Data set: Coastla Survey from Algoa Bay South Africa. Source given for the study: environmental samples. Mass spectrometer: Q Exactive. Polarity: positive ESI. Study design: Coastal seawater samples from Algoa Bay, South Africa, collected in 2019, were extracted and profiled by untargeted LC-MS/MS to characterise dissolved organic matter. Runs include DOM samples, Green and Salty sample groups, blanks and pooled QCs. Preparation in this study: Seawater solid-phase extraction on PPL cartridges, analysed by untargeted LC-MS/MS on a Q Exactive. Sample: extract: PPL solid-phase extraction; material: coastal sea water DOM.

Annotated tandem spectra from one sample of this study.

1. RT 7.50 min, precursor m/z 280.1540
263.1275:100 C15H19O4+
217.1222:78 C14H17O2+
245.1170:50 C15H17O3+
171.1167:27 C13H15+
199.1116:25 C14H15O+
175.1116:16 C12H15O+
189.1273:15 C13H17O+
227.1065:11 C15H15O2+
125.0598:9 C7H9O2+
173.1324:7 C13H17+
175.0755:5 C11H11O2+
248.1361:3
143.0338:3
131.0856:3
97.0652:3
145.1010:2
181.1010:2
143.0854:2
Which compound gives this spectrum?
Likely formula C15H18O4 ([M+NH4]+, ion C15H22NO4+).

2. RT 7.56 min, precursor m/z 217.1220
217.1218:100 C14H17O2+ precursor
171.1166:74 C13H15+
189.1273:34 C13H17O+
199.1116:33 C14H15O+
143.0854:27 C11H11+
157.1012:27 C12H13+
175.1115:26 C12H15O+
131.0855:22 C10H11+
119.0858:22 C9H11+
173.1326:21 C13H17+
161.0961:20 C11H13O+
145.1012:18 C11H13+
159.1167:18 C12H15+
105.0702:17 C8H9+
199.1485:17
133.1012:15 C10H13+
147.0804:15 C10H11O+
129.0701:13 C10H9+
Identity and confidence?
Composition C14H17O2+; not identified further. May be an in-source fragment of 1.

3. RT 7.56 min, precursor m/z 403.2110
403.2121:100 C23H31O6+ precursor
385.2011:81 C23H29O5+
385.1619:59
339.1959:47 C22H27O3+
357.2060:45 C22H29O4+
367.1917:42 C23H27O4+
339.1588:31 C21H23O4+
135.0802:30
367.1533:28
357.1680:27
149.0961:27 C10H13O+
175.1115:25 C12H15O+
119.0858:25 C9H11+
133.1014:24 C10H13+
171.1168:24 C13H15+
95.0861:23 C7H11+
107.0859:23 C8H11+
297.1485:22 C19H21O3+
Best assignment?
Composition C23H31O6+; not identified further.
